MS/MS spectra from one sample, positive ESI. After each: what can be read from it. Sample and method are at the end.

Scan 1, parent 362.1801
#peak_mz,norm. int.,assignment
362.1797,0.81,precursor
348.6862,0.07,
346.7432,0.05,
345.1741,0.10,
344.1706,0.49,C16H26NO7+ loss of H2O
326.1602,0.17,C16H24NO6+ loss of 2 H2O
308.1492,0.25,C16H22NO5+ loss of 3 H2O
302.1389,0.05,
278.8003,0.06,
198.0169,0.06,
196.1336,0.09,C11H18NO2+ loss of C5H10O6
188.0708,0.08,C11H10NO2+ loss of C5H18O6
181.0498,0.14,C9H9O4+ loss of C7H19NO4
167.1261,0.08,
167.0704,0.11,C9H11O3+ loss of C7H17NO5
166.1227,1.00,C10H16NO+ loss of C6H12O7
165.0911,0.13,C10H13O2+ loss of C6H15NO6
154.1228,0.15,C9H16NO+
138.1278,0.08,C9H16N+
132.1182,0.06,
123.0440,0.07,C7H7O2+
111.0441,0.43,C6H7O2+
103.8571,0.05,
101.0597,0.06,C5H9O2+
97.0284,0.05,C5H5O2+
96.0077,0.06,C4H2NO2+
91.8903,0.06,
91.8877,0.11,
91.8777,0.06,
86.0965,0.11,C5H12N+
84.0809,0.11,C5H10N+
72.0810,0.05,C4H10N+
71.9992,0.05,
70.0655,0.06,C4H8N+
57.9489,0.05,
51.9453,0.04,
Tentative composition C16H28NO8+. (p = 0.77). Eluted at 2.1 min.

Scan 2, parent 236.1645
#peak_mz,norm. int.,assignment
236.1643,1.00,precursor
220.1332,0.03,C13H18NO2+ loss of CH4
219.1383,0.02,C14H19O2+ loss of NH3
213.9237,0.01,
209.1649,0.03,
192.1384,0.03,C12H18NO+ loss of C2H4O
172.9774,0.02,
155.1256,0.01,
154.1227,0.12,C9H16NO+ loss of C5H6O
147.1165,0.01,C11H15+ loss of C3H7NO2
139.0755,0.02,C8H11O2+ loss of C6H11N
136.1123,0.02,C9H14N+ loss of C5H8O2
126.1279,0.07,C8H16N+ loss of C6H6O2
123.0805,0.02,C8H11O+ loss of C6H11NO
120.0993,0.01,
109.1012,0.01,C8H13+ loss of C6H9NO2
95.0852,0.02,C7H11+ loss of C7H11NO2
94.0911,0.01,
93.0697,0.02,C7H9+ loss of C7H13NO2
90.9766,0.02,
87.1002,0.01,
86.0964,0.11,C5H12N+ loss of C9H10O2
85.0646,0.01,C5H9O+ loss of C9H13NO
83.0492,0.02,C5H7O+ loss of C9H15NO
79.0545,0.01,C6H7+ loss of C8H15NO2
72.0810,0.01,C4H10N+ loss of C10H12O2
71.0495,0.01,C4H7O+ loss of C10H15NO
52.0438,0.01,
Likely formula C14H21NO2 ([M+H]+, ion C14H22NO2+). (p = 0.84). Eluted at 3.3 min.

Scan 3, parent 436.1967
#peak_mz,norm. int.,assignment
419.1695,0.10,C22H27O8+ loss of NH3
402.1629,0.12,
401.1597,0.35,C22H25O7+ loss of H2O + NH3
375.3456,0.04,
262.7321,0.04,
253.1066,0.14,C13H17O5+ loss of C9H13NO3
235.0968,0.06,C13H15O4+
217.0859,0.05,C13H13O3+
213.1122,0.04,C11H17O4+
205.0863,0.17,C12H13O3+
193.0863,0.20,C11H13O3+
190.0621,0.04,
180.1019,0.13,C10H14NO2+
169.8384,0.05,
168.0740,0.09,
167.0704,1.00,C9H11O3+
161.0598,0.39,C10H9O2+
133.0651,0.09,C9H9O+
132.0719,0.04,
124.0396,0.08,
99.0444,0.05,C5H7O2+
97.0650,0.05,C6H9O+
95.0857,0.04,C7H11+
91.8878,0.08,
81.0699,0.04,
Likely formula C22H26O8 ([M+NH4]+, ion C22H30NO8+). Likely class: Furanoid lignans. (p = 0.97). Eluted at 3.6 min.
Candidates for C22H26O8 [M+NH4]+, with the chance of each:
3,4-bis[(4-hydroxy-3,5-dimethoxyphenyl)methyl]oxolan-2-one, COc1cc(CC2COC(=O)C2Cc2cc(OC)c(O)c(OC)c2)cc(OC)c1O (in silico): 15%
not listed: 85%

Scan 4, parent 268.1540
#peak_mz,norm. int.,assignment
268.1536,0.18,precursor
251.1628,0.03,
251.1473,0.16,
250.1436,0.83,C14H20NO3+ loss of H2O
233.1534,0.10,
228.0807,0.04,
223.1522,0.14,
223.0756,0.04,
222.1488,1.00,C13H20NO2+ loss of CH2O2
205.0651,0.05,
183.1018,0.18,C10H15O3+ loss of C4H7NO
181.1417,0.05,
180.1384,0.46,C11H18NO+ loss of C3H4O3
166.1227,0.04,
165.0911,0.02,
154.1228,0.06,C9H16NO+ loss of C5H6O3
149.0960,0.03,
149.0597,0.07,C9H9O2+ loss of C5H13NO2
147.0803,0.03,
143.1068,0.03,
137.0965,0.05,C9H13O+ loss of C5H9NO3
133.1013,0.03,
127.1119,0.04,C8H15O+ loss of C6H7NO3
125.0961,0.03,
123.0806,0.08,C8H11O+ loss of C6H11NO3
121.1011,0.03,
119.0856,0.03,
111.0807,0.03,
109.1012,0.03,
107.0854,0.04,C8H11+ loss of C6H11NO4
105.0700,0.03,
101.0596,0.02,
97.0648,0.04,
95.0854,0.04,
81.0700,0.06,C6H9+ loss of C8H13NO4
69.0338,0.03,
Likely formula C14H21NO4 ([M+H]+, ion C14H22NO4+). Likely class: Carboxylic acids and derivatives. (p = 0.91). Eluted at 3.4 min.

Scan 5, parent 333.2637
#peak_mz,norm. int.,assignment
297.2425,0.10,C18H33O3+ loss of 2 H2O
280.2354,0.25,
279.2318,1.00,C18H31O2+ loss of 3 H2O
261.2212,0.17,C18H29O+ loss of H8O4
209.1538,0.13,
195.1383,0.09,
187.1484,0.08,
173.1327,0.09,C13H17+ loss of C5H20O5
159.1167,0.11,C12H15+ loss of C6H22O5
149.1326,0.16,C11H17+ loss of C7H20O5
149.0963,0.10,C10H13O+ loss of C8H24O4
147.1172,0.14,C11H15+ loss of C7H22O5
139.1121,0.08,C9H15O+ loss of C9H22O4
137.1327,0.22,C10H17+ loss of C8H20O5
135.1170,0.13,C10H15+ loss of C8H22O5
133.1015,0.08,C10H13+
128.9535,0.14,
123.1170,0.42,C9H15+
121.1013,0.25,C9H13+
119.0856,0.09,C9H11+
113.0962,0.14,C7H13O+
109.1013,0.35,C8H13+
107.0856,0.22,C8H11+
105.0702,0.07,C8H9+
97.0648,0.15,C6H9O+
95.0855,0.80,C7H11+
93.0700,0.12,C7H9+
91.8888,0.11,
90.9767,0.10,
85.1012,0.11,C6H13+
83.0857,0.13,C6H11+
81.0700,0.64,C6H9+
69.0703,0.08,C5H9+
67.0546,0.40,C5H7+
57.0703,0.08,C4H9+
55.0547,0.08,C4H7+
Likely formula C18H36O5 ([M+H]+, ion C18H37O5+). Likely class: Fatty Acyls. (p = 0.97). Eluted at 4.0 min.
Candidates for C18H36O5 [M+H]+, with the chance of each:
CCCCCC(O)C(O)CC(O)CCCCCCCCC(=O)O (in silico): 5%
9,10,13-trihydroxystearic acid, CCCCCC(O)CCC(O)C(O)CCCCCCCC(=O)O: 4%
9,12,13-trihydroxyoctadecanoic acid, CCCCCC(O)C(O)CCC(O)CCCCCCCC(=O)O (in silico): 3%
not listed: 88%

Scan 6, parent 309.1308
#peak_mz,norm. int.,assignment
309.1307,1.00,precursor
294.1128,0.01,
293.1501,0.02,
293.1355,0.02,
279.1202,0.02,C13H20NaO5+ loss of CH2O
278.1118,0.01,
267.7803,0.01,
254.8701,0.01,
247.0961,0.01,
235.0897,0.03,
234.0860,0.35,C11H15NaO4+•
220.0667,0.01,
211.1328,0.01,
194.1183,0.01,
188.0052,0.01,
172.1331,0.01,
150.0910,0.01,
141.0659,0.07,
139.0753,0.02,C8H11O2+ loss of C6H11NaO4
130.0653,0.01,
125.0963,0.02,C8H13O+ loss of C6H9NaO5
125.0601,0.01,
123.0804,0.02,C8H11O+ loss of C6H11NaO5
119.0857,0.01,
107.0857,0.01,
105.0698,0.01,
101.0597,0.01,
99.0804,0.01,
99.0441,0.01,C5H7O2+
97.0648,0.01,C6H9O+
96.0444,0.02,
95.0494,0.01,C6H7O+
93.0700,0.01,
86.0965,0.01,
81.0337,0.02,C5H5O+
70.0654,0.01,
Likely formula C14H22O6 ([M+Na]+, ion C14H22NaO6+). Likely class: Benzene and substituted derivatives. (p = 0.94). Eluted at 2.6 min.
Candidates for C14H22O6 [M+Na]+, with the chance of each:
COc1cc(CCCO)cc(OC)c1OC(CO)CO: 30%
not listed: 70%

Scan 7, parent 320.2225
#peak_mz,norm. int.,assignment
320.2221,0.18,precursor
302.2115,0.21,C19H28NO2+ loss of H2O
279.7901,0.04,
261.1107,0.07,
250.1884,0.05,
249.1843,0.23,C16H25O2+ loss of C3H5NO
248.8676,0.04,
193.1425,0.07,
192.1385,0.39,C12H18NO+ loss of C7H12O2
167.1068,0.07,C10H15O2+ loss of C9H15NO
166.1227,0.06,C10H16NO+ loss of C9H14O2
155.1260,0.04,
154.1226,0.69,C9H16NO+ loss of C10H14O2
150.0992,0.15,
149.0962,1.00,C10H13O+ loss of C9H17NO2
140.9884,0.03,
139.1122,0.06,C9H15O+ loss of C10H15NO2
134.1048,0.03,
131.0858,0.11,C10H11+ loss of C9H19NO3
129.0912,0.05,C7H13O2+ loss of C12H17NO
125.0963,0.07,C8H13O+ loss of C11H17NO2
123.0802,0.04,
121.1013,0.12,C9H13+ loss of C10H17NO3
115.0755,0.16,C6H11O2+
111.0805,0.05,C7H11O+
109.1014,0.06,C8H13+
109.0651,0.04,C7H9O+
107.0855,0.07,C8H11+
97.0651,0.03,
95.0853,0.06,C7H11+
93.0697,0.04,
91.8888,0.08,
91.0540,0.05,C7H7+
86.0682,0.03,
85.0648,0.62,C5H9O+
57.0340,0.04,
The ion is C19H30NO3+. (p = 0.99). Eluted at 3.9 min.

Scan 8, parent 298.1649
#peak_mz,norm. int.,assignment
298.1648,0.35,precursor
281.1583,0.05,
280.1542,0.32,C15H22NO4+ loss of H2O
263.1473,0.17,
262.1436,1.00,C15H20NO3+ loss of 2 H2O
251.1472,0.03,
250.1437,0.20,C14H20NO3+ loss of CH4O2
234.1490,0.02,
196.1336,0.03,
167.1261,0.08,
166.1227,0.61,C10H16NO+ loss of C5H8O4
154.1227,0.18,C9H16NO+ loss of C6H8O4
137.0964,0.03,
109.0285,0.04,C6H5O2+ loss of C9H19NO3
99.0441,0.03,
97.0285,0.06,C5H5O2+
55.0183,0.02,
The ion is C15H24NO5+. (p = 0.95). Eluted at 2.7 min.

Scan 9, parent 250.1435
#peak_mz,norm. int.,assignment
250.1436,1.00,precursor
234.0758,0.05,
233.1167,0.09,C14H17O3+ loss of NH3
233.0801,0.06,
232.0975,0.05,
227.0767,0.05,
226.9226,0.06,
223.0277,0.05,
219.1015,0.05,C13H15O3+ loss of CH5N
192.1872,0.04,
182.2341,0.04,
175.0756,0.04,C11H11O2+ loss of C3H9NO
159.0804,0.08,C11H11O+ loss of C3H9NO2
155.1065,0.07,C9H15O2+ loss of C5H5NO
137.0967,0.08,C9H13O+ loss of C5H7NO2
123.0809,0.04,C8H11O+ loss of C6H9NO2
121.0646,0.04,C8H9O+ loss of C6H11NO2
119.0857,0.17,C9H11+ loss of C5H9NO3
113.0597,0.04,C6H9O2+ loss of C8H11NO
107.0489,0.05,C7H7O+ loss of C7H13NO2
96.0444,0.53,C5H6NO+ loss of C9H14O2
95.0855,0.20,C7H11+ loss of C7H9NO3
95.0603,0.06,
93.0699,0.05,C7H9+ loss of C7H11NO3
86.0965,0.06,C5H12N+ loss of C9H8O3
85.8714,0.04,
79.8705,0.04,
70.0655,0.03,C4H8N+ loss of C10H12O3
The ion is C14H20NO3+. (p = 0.97). Eluted at 2.5 min.

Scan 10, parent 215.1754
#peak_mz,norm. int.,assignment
215.1754,0.26,precursor
199.0970,0.04,
197.1655,0.02,C11H21N2O+ loss of H2O
181.0861,0.15,
173.1649,0.09,C9H21N2O+ loss of C2H2O
163.0753,0.02,
159.1492,0.03,C8H19N2O+ loss of C3H4O
156.1382,0.12,C9H18NO+ loss of C2H5NO
146.1370,0.09,
145.1337,1.00,C7H17N2O+ loss of C4H6O
142.1227,0.04,C8H16NO+ loss of C3H7NO
139.0757,0.08,
135.0807,0.03,
131.1181,0.04,C6H15N2O+ loss of C5H8O
129.1104,0.05,
128.1072,0.49,C7H14NO+ loss of C4H9NO
114.0914,0.04,C6H12NO+ loss of C5H11NO
111.0806,0.09,
99.0440,0.04,
97.0648,0.02,
95.0492,0.03,C6H7O+ loss of C5H16N2O
93.0699,0.03,
87.0998,0.02,
86.0965,0.44,C5H12N+ loss of C6H11NO2
72.0811,0.04,C4H10N+ loss of C7H13NO2
72.0447,0.03,C3H6NO+ loss of C8H17NO
71.0494,0.03,C4H7O+ loss of C7H16N2O
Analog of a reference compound (CCC(=O)NCCCCCNC(C)=O); mass difference +14.0157, +CH2. So [M+H]+ of C11H22N2O2. Reads as one more CH2 (methylated form or homolog). The scaffold is a hypothesis. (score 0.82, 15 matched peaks). Eluted at 2.2 min.

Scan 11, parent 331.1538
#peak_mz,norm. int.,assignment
331.1518,0.10,precursor
313.1430,0.08,C19H21O4+ loss of H2O
297.1696,0.08,
295.1897,0.06,
287.1276,0.25,C17H19O4+ loss of C2H4O
285.1122,0.13,C17H17O4+ loss of C2H6O
279.1590,0.10,
277.1794,0.07,
255.1015,0.22,C16H15O3+ loss of C3H8O2
253.1225,0.10,C17H17O2+ loss of C2H6O3
253.0859,0.07,C16H13O3+ loss of C3H10O2
227.1066,0.22,C15H15O2+ loss of C4H8O3
195.0807,0.09,C14H11O+ loss of C5H12O4
189.0910,0.24,C12H13O2+ loss of C7H10O3
167.1430,0.20,C11H19O+ loss of C8H4O4
167.1068,0.07,C10H15O2+ loss of C9H8O3
163.0752,0.24,C10H11O2+ loss of C9H12O3
157.0647,0.09,C11H9O+ loss of C8H14O4
151.0754,1.00,C9H11O2+ loss of C10H12O3
149.1326,0.11,C11H17+ loss of C8H6O5
149.0598,0.26,C9H9O2+ loss of C10H14O3
139.0755,0.09,C8H11O2+ loss of C11H12O3
137.0599,0.39,C8H9O2+ loss of C11H14O3
129.0701,0.10,C10H9+
127.0752,0.08,C7H11O2+
125.0963,0.12,C8H13O+
125.0598,0.07,C7H9O2+
123.0804,0.07,C8H11O+
109.1012,0.07,C8H13+
107.0852,0.09,C8H11+
107.0491,0.07,C7H7O+
95.0855,0.07,C7H11+
95.0491,0.10,C6H7O+
91.0542,0.06,C7H7+
81.0699,0.07,C6H9+
71.0495,0.06,C4H7O+
The ion is C19H23O5+. (p = 1.00). Eluted at 3.3 min.

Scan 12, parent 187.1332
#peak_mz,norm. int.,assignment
187.1335,0.19,precursor
169.1223,0.08,C10H17O2+ loss of H2O
163.9402,0.11,
153.0912,0.11,C9H13O2+ loss of CH6O
151.1116,0.07,C10H15O+ loss of 2 H2O
146.0300,0.13,
134.1049,0.06,
133.1013,0.30,C10H13+ loss of 3 H2O
125.0967,0.08,C8H13O+ loss of C2H6O2
124.1205,0.13,
123.1169,1.00,C9H15+ loss of CH2O2 + H2O
123.0806,0.16,C8H11O+ loss of C2H8O2
119.9753,0.10,
117.9596,0.06,
116.9517,0.12,
111.0805,0.13,C7H11O+ loss of C3H8O2
109.1012,0.14,C8H13+ loss of C2H6O3
109.0649,0.13,C7H9O+ loss of C3H10O2
107.0856,0.15,C8H11+ loss of C2H8O3
105.9349,0.09,
105.0699,0.10,C8H9+ loss of C2H10O3
97.1012,0.11,C7H13+ loss of C3H6O3
95.0854,0.06,C7H11+ loss of C3H8O3
93.0698,0.26,C7H9+ loss of C3H10O3
90.9478,0.06,
85.0649,0.07,C5H9O+ loss of C5H10O2
83.0856,0.35,C6H11+ loss of C4H8O3
81.0700,0.59,C6H9+ loss of C4H10O3
79.0543,0.06,C6H7+ loss of C4H12O3
72.0810,0.07,
71.0494,0.13,C4H7O+ loss of C6H12O2
69.0701,0.06,C5H9+ loss of C5H10O3
67.0545,0.21,C5H7+ loss of C5H12O3
59.0496,0.12,C3H7O+ loss of C7H12O2
55.9348,0.08,
55.0547,0.07,C4H7+ loss of C6H12O3
The ion is C10H19O3+. (p = 1.00). Eluted at 3.4 min.

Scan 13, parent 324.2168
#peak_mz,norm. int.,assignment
324.2174,0.05,precursor
307.2093,0.09,
306.2065,0.39,C18H28NO3+ loss of H2O
289.1982,0.04,
289.1802,0.07,C18H25O3+ loss of H2O + NH3
288.1952,0.20,C18H26NO2+ loss of 2 H2O
271.1692,0.03,
261.2043,0.04,
260.2008,0.16,C17H26NO+ loss of CH2O2 + H2O
256.3008,0.03,
207.1387,0.04,C13H19O2+ loss of C5H11NO2
180.1387,0.05,C11H18NO+ loss of C7H12O3
166.1228,0.20,C10H16NO+ loss of C8H14O3
163.0751,0.03,
155.1266,0.04,
155.1066,0.04,
154.1227,0.28,C9H16NO+ loss of C9H14O3
149.0963,0.04,
149.0598,1.00,C9H9O2+ loss of C9H21NO2
143.0704,0.24,C7H11O3+ loss of C11H19NO
135.0806,0.16,C9H11O+ loss of C9H19NO3
111.9340,0.03,
111.9090,0.03,
107.0856,0.06,C8H11+
105.0336,0.03,
99.0806,0.03,
99.0441,0.12,C5H7O2+
95.0854,0.04,
93.0699,0.04,C7H9+
85.0649,0.02,
79.0544,0.03,
69.0337,0.03,
Likely formula C18H29NO4 ([M+H]+, ion C18H30NO4+). (p = 0.96). Eluted at 4.1 min.

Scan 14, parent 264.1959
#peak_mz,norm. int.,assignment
264.1956,0.11,precursor
229.1067,0.02,
166.0863,0.04,C9H12NO2+ loss of C7H14
122.0715,0.04,
120.0809,0.03,
72.0810,0.29,C4H10N+ loss of C12H16O2
59.0689,0.03,
58.0656,1.00,C3H8N+
Likely formula C16H25NO2 ([M+H]+, ion C16H26NO2+). (p = 0.93). Eluted at 2.7 min.
Candidates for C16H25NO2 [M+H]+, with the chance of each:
Tramadol, COc1cccc(C2(O)CCCCC2CN(C)C)c1: 22%
Desvenlafaxine, CN(C)CC(c1ccc(O)cc1)C1(O)CCCCC1: 16%
not listed: 62%

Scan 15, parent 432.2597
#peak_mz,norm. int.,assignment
422.1443,0.05,
272.9144,0.04,
209.1538,0.08,C13H21O2+
208.1416,0.12,
207.1381,1.00,C13H19O2+
191.1429,0.04,
189.1276,0.11,C13H17O+
183.1856,0.03,
165.1280,0.07,C11H17O+
163.1115,0.04,
161.1324,0.12,C12H17+
149.0962,0.22,C10H13O+
135.1171,0.05,C10H15+
133.0860,0.04,C6H13O3+
123.0805,0.12,C8H11O+
121.1013,0.06,C9H13+
119.0855,0.04,C9H11+
113.0597,0.08,C6H9O2+
107.0856,0.04,
95.0854,0.19,C7H11+
89.0598,0.04,C4H9O2+
86.0964,0.10,
85.0647,0.05,C5H9O+
84.0808,0.05,
79.0547,0.03,
77.9103,0.03,
70.0653,0.07,
65.9319,0.04,
51.9718,0.03,
Likely formula C21H34O8 ([M+NH4]+, ion C21H38NO8+). (p = 0.91). Eluted at 2.4 min.

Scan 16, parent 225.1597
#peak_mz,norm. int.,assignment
225.1596,1.00,precursor
209.0809,0.11,
208.1528,0.09,
208.1334,0.06,C12H18NO2+ loss of NH3
207.1492,0.58,C12H19N2O+ loss of H2O
207.1385,0.07,
189.1273,0.03,
181.0496,0.31,
179.1542,0.04,C11H19N2+ loss of CH2O2
167.1065,0.04,C10H15O2+ loss of C2H6N2
165.1273,0.04,C11H17O+ loss of CH4N2O
161.1324,0.04,
155.0703,0.31,
154.1226,0.04,C9H16NO+ loss of C3H5NO
149.0962,0.12,C10H13O+ loss of C2H8N2O
143.1067,0.03,C8H15O2+ loss of C4H6N2
140.0470,0.14,
125.0964,0.04,C8H13O+ loss of C4H8N2O
123.1169,0.03,C9H15+ loss of C3H6N2O2
123.0806,0.13,C8H11O+ loss of C4H10N2O
123.0441,0.03,C7H7O2+ loss of C5H14N2
121.1013,0.07,C9H13+ loss of C3H8N2O2
119.0857,0.06,C9H11+ loss of C3H10N2O2
111.0805,0.03,C7H11O+ loss of C5H10N2O
109.0648,0.04,C7H9O+ loss of C5H12N2O
107.0855,0.05,C8H11+ loss of C4H10N2O2
105.0699,0.03,C8H9+ loss of C4H12N2O2
99.0440,0.06,C5H7O2+ loss of C7H14N2
95.0855,0.17,C7H11+ loss of C5H10N2O2
95.0491,0.04,C6H7O+ loss of C6H14N2O
93.0698,0.05,C7H9+ loss of C5H12N2O2
90.9767,0.03,
85.0649,0.04,C5H9O+ loss of C7H12N2O
73.0286,0.12,C3H5O2+ loss of C9H16N2
72.0446,0.03,C3H6NO+ loss of C9H15NO
67.0546,0.03,C5H7+ loss of C7H14N2O2
Likely formula C12H20N2O2 ([M+H]+, ion C12H21N2O2+). (p = 0.95). Eluted at 2.4 min.

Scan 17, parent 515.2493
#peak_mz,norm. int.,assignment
428.8509,0.04,
209.1542,0.09,C13H21O2+
192.1468,0.11,
191.1432,1.00,C13H19O+
180.1025,0.05,
173.1330,0.12,C13H17+
163.0601,0.05,C6H11O5+
149.1328,0.13,C11H17+
145.0500,0.12,C6H9O4+
137.0963,0.48,C9H13O+
135.1170,0.04,C10H15+
135.0809,0.06,C9H11O+
134.1048,0.06,
133.1013,0.90,C10H13+
133.0864,0.12,C6H13O3+
127.0391,0.18,C6H7O3+
123.0808,0.04,
121.1014,0.08,C9H13+
109.0650,0.05,C7H9O+
109.0285,0.04,C6H5O2+
107.0858,0.13,C8H11+
107.0492,0.05,C7H7O+
103.0390,0.17,C4H7O3+
99.0442,0.05,C5H7O2+
97.0287,0.05,C5H5O2+
91.8886,0.10,
89.0597,0.38,C4H9O2+
87.0441,0.08,C4H7O2+
86.0966,0.04,
85.0286,0.09,C4H5O2+
83.0494,0.04,C5H7O+
81.0702,0.03,
81.0336,0.04,
79.0544,0.05,C6H7+
73.0287,0.04,C3H5O2+
69.0338,0.07,C4H5O+
Likely formula C25H38O11 ([M+H]+, ion C25H39O11+). Likely class: Saccharolipids. (p = 0.97). Eluted at 3.2 min.
Candidates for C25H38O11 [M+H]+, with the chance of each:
CC1=CC(=O)CC(C)(C)C1C=CC(C)OC1OC(CO)C(O)C(OC(=O)CC(C)(O)CC(=O)O)C1O (in silico): 8%
CC1=CC(=O)CC(C)(C)C1C=CC(C)OC1OC(COC(=O)CC(C)(O)CC(=O)O)C(O)C(O)C1O (in silico): 7%
not listed: 85%

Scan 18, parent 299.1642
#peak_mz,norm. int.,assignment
283.1545,0.03,
265.1433,0.25,
247.1328,0.08,C15H19O3+ loss of C4H4
236.1647,0.03,
229.1223,0.02,
224.1282,0.02,
219.1386,0.03,
207.0655,0.02,
205.1228,0.03,
187.1118,0.08,C13H15O+ loss of C6H8O2
183.1019,0.06,C10H15O3+ loss of C9H8
181.0867,0.03,
167.1068,0.02,
166.1229,0.02,
165.0914,0.03,
147.0807,0.05,C10H11O+ loss of C9H12O2
145.0653,0.02,
137.0966,0.04,
133.0650,0.08,C9H9O+ loss of C10H14O2
123.0808,0.04,
121.1015,0.03,
121.0651,0.02,
119.0857,0.02,
109.0650,0.03,
108.0525,0.08,
107.0492,1.00,C7H7O+ loss of C12H16O2
101.0599,0.02,
99.0441,0.11,C5H7O2+
95.0856,0.03,
93.0698,0.05,C7H9+
85.0649,0.04,C5H9O+
The ion is C19H23O3+. (p = 1.00). Eluted at 3.4 min.

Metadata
Species: Homo sapiens
Instrument: Q Exactive
Method: positive mode, Q Exactive
Material: stool
Clinical group: schizophrenia
Project: Schizophrenia and aging study
Keywords: Metabolomics, Stool, LC/MS
Accession: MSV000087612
